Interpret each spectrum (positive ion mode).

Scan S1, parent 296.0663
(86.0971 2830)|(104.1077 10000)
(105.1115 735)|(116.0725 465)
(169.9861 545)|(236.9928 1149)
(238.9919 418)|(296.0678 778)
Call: [M+K]+ of C8H20NO6P: Glycero-3-phosphocholine, C[N+](C)(C)CCOP(=O)([O-])OCC(O)CO. (p = 0.95). It comes off at 14 s.
Ranked candidates for C8H20NO6P [M+K]+: 0.95 Glycero-3-phosphocholine, C[N+](C)(C)CCOP(=O)([O-])OCC(O)CO; 0.05 something else
Assigned peaks: 86.0971 = C5H12N+; 104.1077 = C5H14NO+ choline; 236.9928 = C5H11KO6P+ (*CCOP(=O)([O-])OCC(O)CO); 296.0678 = C8H20KNO6P+ precursor

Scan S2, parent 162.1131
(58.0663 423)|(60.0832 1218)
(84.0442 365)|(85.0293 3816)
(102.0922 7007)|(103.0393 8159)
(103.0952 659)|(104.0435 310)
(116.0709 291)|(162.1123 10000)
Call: The ion is C7H16NO3+. (p = 1.00). It comes off at 16 s.
Assigned peaks: 84.0442 = C4H6NO+ loss of C3H10O2; 85.0293 = C4H5O2+ loss of C3H11NO; 102.0922 = C5H12NO+ loss of C2H4O2; 103.0393 = C4H7O3+ loss of C3H9N; 162.1123 = C7H16NO3+ precursor

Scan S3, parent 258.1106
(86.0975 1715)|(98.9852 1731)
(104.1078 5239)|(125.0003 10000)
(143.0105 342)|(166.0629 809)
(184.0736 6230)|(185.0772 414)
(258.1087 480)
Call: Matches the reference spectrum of Glycero-3-phosphocholine. Formula C8H20NO6P, ion [M+H]+, structure C[N+](C)(C)CCOP(=O)([O-])OCC(O)CO. It comes off at 17 s.
Assigned peaks: 86.0975 = C5H12N+; 98.9852 = H4O4P+; 104.1078 = C5H14NO+ choline; 125.0003 = C2H6O4P+; 166.0629 = C5H13NO3P+ (*P(=O)([O-])OCC[N+](C)(C)C); 184.0736 = C5H15NO4P+ phosphocholine head group; 258.1087 = C8H21NO6P+ precursor

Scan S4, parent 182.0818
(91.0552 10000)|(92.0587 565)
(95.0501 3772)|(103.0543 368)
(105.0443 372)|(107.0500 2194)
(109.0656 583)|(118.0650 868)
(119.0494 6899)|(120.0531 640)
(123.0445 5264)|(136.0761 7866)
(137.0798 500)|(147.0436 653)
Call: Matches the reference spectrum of Tyrosine. Formula C9H11NO3, ion [M+H]+, structure NC(Cc1ccc(O)cc1)C(=O)O. Alternative with the same formula: 3-Hydroxyphenylalanine (NC(Cc1cccc(O)c1)C(=O)O). It comes off at 21 s.
Assigned peaks: 91.0552 = C7H7+ loss of C2H5NO3; 95.0501 = C6H7O+ loss of C3H5NO2; 103.0543 = C8H7+ loss of CH5NO3; 107.0500 = C7H7O+ loss of C2H5NO2; 109.0656 = C7H9O+ loss of C2H3NO2; 118.0650 = C8H8N+ loss of CH2O2 + H2O; 119.0494 = C8H7O+ loss of CH5NO2; 123.0445 = C7H7O2+ loss of C2H5NO; 136.0761 = C8H10NO+ loss of CH2O2; 147.0436 = C9H7O2+ loss of H2O + NH3

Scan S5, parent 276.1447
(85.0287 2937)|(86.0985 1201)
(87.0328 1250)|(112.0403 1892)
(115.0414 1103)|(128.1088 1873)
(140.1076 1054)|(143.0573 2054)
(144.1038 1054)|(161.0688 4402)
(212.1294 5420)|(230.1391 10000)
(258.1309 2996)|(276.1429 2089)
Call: The ion is C12H22NO6+. (p = 1.00). It comes off at 24 s.
Ranked candidates for C12H23NO7 [M+H-H2O]+: 0.18 CC(C)CC(NCC(=O)C(O)C(O)C(O)CO)C(=O)O; 0.16 CC(C)CC(NC(C=O)C(O)C(O)C(O)CO)C(=O)O; 0.66 something else
Assigned peaks: 85.0287 = C4H5O2+; 112.0403 = C5H6NO2+; 115.0414 = C8H5N+•; 140.1076 = C8H14NO+; 212.1294 = C11H18NO3+ loss of CH2O2 + H2O; 230.1391 = C11H20NO4+ loss of CH2O2; 276.1429 = C12H22NO6+ precursor

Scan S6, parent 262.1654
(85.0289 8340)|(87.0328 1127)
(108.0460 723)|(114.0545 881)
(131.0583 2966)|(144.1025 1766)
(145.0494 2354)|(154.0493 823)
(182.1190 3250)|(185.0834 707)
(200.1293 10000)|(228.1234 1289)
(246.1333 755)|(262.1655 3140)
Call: Level 3: CAR 5:0;O | C12H23NO5 | [M+H]+. It comes off at 26 s.
Assigned peaks: 85.0289 = C4H5O2+; 114.0545 = C5H8NO2+; 144.1025 = C7H14NO2+; 145.0494 = C6H9O4+; 182.1190 = C10H16NO2+ loss of C2H8O3; 200.1293 = C10H18NO3+ loss of C2H6O2; 228.1234 = C11H18NO4+ loss of CH6O; 246.1333 = C11H20NO5+ loss of CH4; 262.1655 = C12H24NO5+ precursor

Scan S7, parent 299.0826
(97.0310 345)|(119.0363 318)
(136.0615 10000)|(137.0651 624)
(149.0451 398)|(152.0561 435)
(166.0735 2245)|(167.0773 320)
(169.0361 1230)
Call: Unassigned. It comes off at 27 s.

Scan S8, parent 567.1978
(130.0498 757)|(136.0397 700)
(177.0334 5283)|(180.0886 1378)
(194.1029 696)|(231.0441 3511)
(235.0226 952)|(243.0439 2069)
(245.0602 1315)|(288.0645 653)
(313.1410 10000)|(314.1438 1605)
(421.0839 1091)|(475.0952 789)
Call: No confident match or formula. It comes off at 31 s.

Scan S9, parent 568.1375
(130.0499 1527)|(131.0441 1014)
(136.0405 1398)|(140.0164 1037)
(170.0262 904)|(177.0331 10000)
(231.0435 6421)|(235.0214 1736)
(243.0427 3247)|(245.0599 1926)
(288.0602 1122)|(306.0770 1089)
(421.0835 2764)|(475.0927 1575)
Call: C20H20F2N9O9+ fits the precursor and fragments; [M+H]+ of C20H19F2N9O9. Structure not assigned. It comes off at 36 s.
Assigned peaks: 130.0499 = C5H8NO3+; 140.0164 = C3H4F2NO3+; 475.0927 = C18H13F2N8O6+ loss of C2H7NO3

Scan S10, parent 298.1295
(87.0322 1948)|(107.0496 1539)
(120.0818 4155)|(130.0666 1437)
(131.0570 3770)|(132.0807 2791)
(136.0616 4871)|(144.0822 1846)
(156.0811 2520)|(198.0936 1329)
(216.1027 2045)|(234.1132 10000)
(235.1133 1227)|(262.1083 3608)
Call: Likely formula C14H19NO6 ([M+H]+, ion C14H20NO6+). (p = 0.88). It comes off at 37 s.
Ranked candidates for C14H19NO6 [M+H]+: 0.38 O=C(O)C(Cc1ccccc1)NCC1(O)OCC(O)C1O; 0.03 O=CC(O)C(O)C(O)CNC(Cc1ccccc1)C(=O)O (in silico); 0.59 something else
Assigned peaks: 107.0496 = C7H7O+; 120.0818 = C8H10N+; 132.0807 = C9H10N+; 136.0616 = C4H10NO4+; 144.0822 = C10H10N+; 156.0811 = C11H10N+; 216.1027 = C13H14NO2+ loss of CH6O4; 234.1132 = C13H16NO3+ loss of CH2O2 + H2O; 262.1083 = C14H16NO4+ loss of 2 H2O

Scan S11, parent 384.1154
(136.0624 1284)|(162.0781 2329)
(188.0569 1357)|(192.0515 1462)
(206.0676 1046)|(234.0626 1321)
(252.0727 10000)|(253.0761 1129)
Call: Level 2: S-N6-succinyladenosine | C14H17N5O8 | [M+H]+ | O=C(O)CC(Nc1ncnc2c1ncn2C1OC(CO)C(O)C1O)C(=O)O. It comes off at 41 s.
Assigned peaks: 136.0624 = C5H6N5+ protonated adenine; 162.0781 = C7H8N5+; 206.0676 = C8H8N5O2+; 234.0626 = C9H8N5O3+

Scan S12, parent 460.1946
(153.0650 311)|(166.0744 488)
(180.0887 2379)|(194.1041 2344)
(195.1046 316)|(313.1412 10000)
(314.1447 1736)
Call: [M+H]+ of C20H25N7O6: 5-methyltetrahydrofolic acid, CN1c2c(nc(N)[nH]c2=O)NCC1CNc1ccc(C(=O)NC(CCC(=O)O)C(=O)O)cc1. (p = 0.94). It comes off at 47 s.
Ranked candidates for C20H25N7O6 [M+H]+: 0.94 5-methyltetrahydrofolic acid, CN1c2c(nc(N)[nH]c2=O)NCC1CNc1ccc(C(=O)NC(CCC(=O)O)C(=O)O)cc1; 0.06 something else
Assigned peaks: 180.0887 = C7H10N5O+ (*C1CNc2nc(N)[nH]c(=O)c2N1C); 194.1041 = C8H12N5O+ (*CC1CNc2nc(N)[nH]c(=O)c2N1C)

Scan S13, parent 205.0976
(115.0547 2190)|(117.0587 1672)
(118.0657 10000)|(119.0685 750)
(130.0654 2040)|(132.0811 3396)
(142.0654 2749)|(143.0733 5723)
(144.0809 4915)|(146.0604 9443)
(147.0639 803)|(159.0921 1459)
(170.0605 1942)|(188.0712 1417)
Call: [M+H]+ of Tryptophan (C11H12N2O2); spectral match. NC(Cc1c[nH]c2ccccc12)C(=O)O. It comes off at 58 s.
Assigned peaks: 115.0547 = C9H7+ loss of C2H6N2O2; 118.0657 = C8H8N+ (*c1c[nH]c2ccccc12); 130.0654 = C9H8N+ indolylmethyl (quinolinium); 132.0811 = C9H10N+ (*Cc1c[nH]c2ccccc12); 142.0654 = C10H8N+ loss of CH5NO2; 143.0733 = C10H9N+•; 144.0809 = C10H10N+ loss of CH3NO2; 146.0604 = C9H8NO+ loss of C2H5NO; 159.0921 = C10H11N2+ tryptophan immonium; 170.0605 = C11H8NO+ loss of H2O + NH3; 188.0712 = C11H10NO2+ loss of NH3

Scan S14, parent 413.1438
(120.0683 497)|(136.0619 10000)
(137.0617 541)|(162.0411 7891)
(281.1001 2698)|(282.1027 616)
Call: Level 2: N6-Threonylcarbamoyladenosine | C15H20N6O8 | [M+H]+ | CC(O)C(NC(=O)Nc1ncnc2c1ncn2C1OC(CO)C(O)C1O)C(=O)O. It comes off at 139 s.
Assigned peaks: 136.0619 = C5H6N5+ protonated adenine; 281.1001 = C10H13N6O4+ (*n1cnc2c(NC(=O)NC(C(=O)O)C(C)O)ncnc21)

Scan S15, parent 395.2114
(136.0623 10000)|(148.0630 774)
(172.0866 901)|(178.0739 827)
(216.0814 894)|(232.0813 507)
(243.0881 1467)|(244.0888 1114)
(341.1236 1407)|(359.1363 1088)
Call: Unassigned. It comes off at 151 s.

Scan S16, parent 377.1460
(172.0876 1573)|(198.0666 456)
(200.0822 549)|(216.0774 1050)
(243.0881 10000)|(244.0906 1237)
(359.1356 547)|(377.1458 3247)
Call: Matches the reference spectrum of Riboflavin. Formula C17H20N4O6, ion [M+H]+, structure Cc1cc2nc3c(=O)[nH]c(=O)nc-3n(CC(O)C(O)C(O)CO)c2cc1C. It comes off at 168 s.
Assigned peaks: 172.0876 = C10H10N3+; 198.0666 = C11H8N3O+; 200.0822 = C11H10N3O+; 359.1356 = C17H19N4O5+ loss of H2O; 377.1458 = C17H21N4O6+ precursor

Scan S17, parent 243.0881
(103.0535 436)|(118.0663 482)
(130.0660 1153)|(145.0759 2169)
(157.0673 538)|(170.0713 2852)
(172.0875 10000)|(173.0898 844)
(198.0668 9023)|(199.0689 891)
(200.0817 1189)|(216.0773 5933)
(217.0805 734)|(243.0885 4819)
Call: lumichrome, C12H10N4O2, [M+H]+, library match (level 2). SMILES Cc1cc2nc3[nH]c(=O)[nH]c(=O)c3nc2cc1C. It comes off at 211 s.
Assigned peaks: 118.0663 = C8H8N+; 130.0660 = C9H8N+; 145.0759 = C9H9N2+ loss of C3H2N2O2; 170.0713 = C10H8N3+ loss of C2H3NO2; 172.0875 = C10H10N3+ loss of C2HNO2; 198.0668 = C11H8N3O+ loss of CH3NO; 200.0817 = C11H10N3O+ loss of HNCO; 216.0773 = C11H10N3O2+ loss of HCN; 243.0885 = C12H11N4O2+ precursor

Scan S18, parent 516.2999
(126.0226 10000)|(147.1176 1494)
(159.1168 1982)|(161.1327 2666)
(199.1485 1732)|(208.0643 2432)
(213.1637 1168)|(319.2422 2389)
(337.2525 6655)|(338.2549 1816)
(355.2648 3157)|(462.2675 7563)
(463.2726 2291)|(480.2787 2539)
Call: Likely formula C26H45NO7S ([M+H]+, ion C26H46NO7S+). Likely class: Steroids and steroid derivatives. (p = 0.99). It comes off at 238 s.
Ranked candidates for C26H45NO7S [M+H]+: 0.30 taurohyocholic acid, CC(CCC(=O)NCCS(=O)(=O)O)C1CCC2C3C(O)C(O)C4CC(O)CCC4(C)C3CCC12C; 0.05 CC(CCC(=O)NCCS(=O)(=O)O)C1CCC2C3(O)CCC4CC(O)CCC4(C)C3CC(O)C12C; 0.03 CC(CCC(=O)NCCS(=O)(=O)O)C1CCC2C3CC(O)C4CC(O)CCC4(C)C3CC(O)C12C; 0.62 something else
Assigned peaks: 126.0226 = C2H8NO3S+; 147.1176 = C11H15+; 159.1168 = C12H15+; 161.1327 = C12H17+; 199.1485 = C15H19+; 208.0643 = C7H14NO4S+; 213.1637 = C16H21+; 319.2422 = C24H31+; 337.2525 = C24H33O+; 355.2648 = C24H35O2+; 462.2675 = C26H40NO4S+ loss of 3 H2O; 480.2787 = C26H42NO5S+ loss of 2 H2O

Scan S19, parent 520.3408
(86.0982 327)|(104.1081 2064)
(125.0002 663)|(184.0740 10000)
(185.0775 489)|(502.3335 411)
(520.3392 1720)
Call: lysophosphatidylcholine; LPC 18:2; C26H50NO7P; [M+H]+. It comes off at 378 s.
Assigned peaks: 104.1081 = C5H14NO+; 125.0002 = C2H6O4P+; 184.0740 = C5H15NO4P+; 520.3392 = C26H51NO7P+ precursor

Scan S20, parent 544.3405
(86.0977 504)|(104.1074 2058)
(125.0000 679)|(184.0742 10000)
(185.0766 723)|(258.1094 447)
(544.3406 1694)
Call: Fragments are those of a lysophosphatidylcholine. Mass fits LPC 20:4, C28H50NO7P, as [M+H]+. It comes off at 379 s.
Assigned peaks: 86.0977 = C5H12N+; 104.1074 = C5H14NO+; 125.0000 = C2H6O4P+; 184.0742 = C5H15NO4P+; 544.3406 = C28H51NO7P+ precursor

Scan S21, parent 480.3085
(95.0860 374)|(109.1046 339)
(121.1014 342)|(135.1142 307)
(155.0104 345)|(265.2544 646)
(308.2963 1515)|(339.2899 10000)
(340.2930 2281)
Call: Lipid: LPE 18:1 (C23H46NO7P, [M+H]+). It comes off at 397 s.
Assigned peaks: 265.2544 = C18H33O+; 308.2963 = C20H38NO+; 339.2899 = C21H39O3+

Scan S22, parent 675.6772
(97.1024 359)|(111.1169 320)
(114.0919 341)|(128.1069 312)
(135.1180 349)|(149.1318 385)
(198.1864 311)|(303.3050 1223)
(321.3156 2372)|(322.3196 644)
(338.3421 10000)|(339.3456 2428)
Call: The ion is C44H87N2O2+. (p = 0.99). It comes off at 553 s.
Assigned peaks: 303.3050 = C22H39+; 321.3156 = C22H41O+; 338.3421 = C22H44NO+

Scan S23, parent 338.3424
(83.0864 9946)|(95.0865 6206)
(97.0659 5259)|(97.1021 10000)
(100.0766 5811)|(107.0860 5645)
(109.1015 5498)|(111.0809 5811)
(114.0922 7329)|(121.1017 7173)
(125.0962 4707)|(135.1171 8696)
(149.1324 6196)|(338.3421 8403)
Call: The ion is C22H44NO+. (p = 1.00). It comes off at 554 s.
Assigned peaks: 83.0864 = C6H11+; 95.0865 = C7H11+; 97.0659 = C6H9O+; 97.1021 = C7H13+; 100.0766 = C5H10NO+; 107.0860 = C8H11+; 109.1015 = C8H13+; 111.0809 = C7H11O+; 114.0922 = C6H12NO+; 121.1017 = C9H13+; 125.0962 = C8H13O+; 135.1171 = C10H15+; 149.1324 = C11H17+; 338.3421 = C22H44NO+ precursor

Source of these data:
Source: Mus musculus
MS platform: impact
Sample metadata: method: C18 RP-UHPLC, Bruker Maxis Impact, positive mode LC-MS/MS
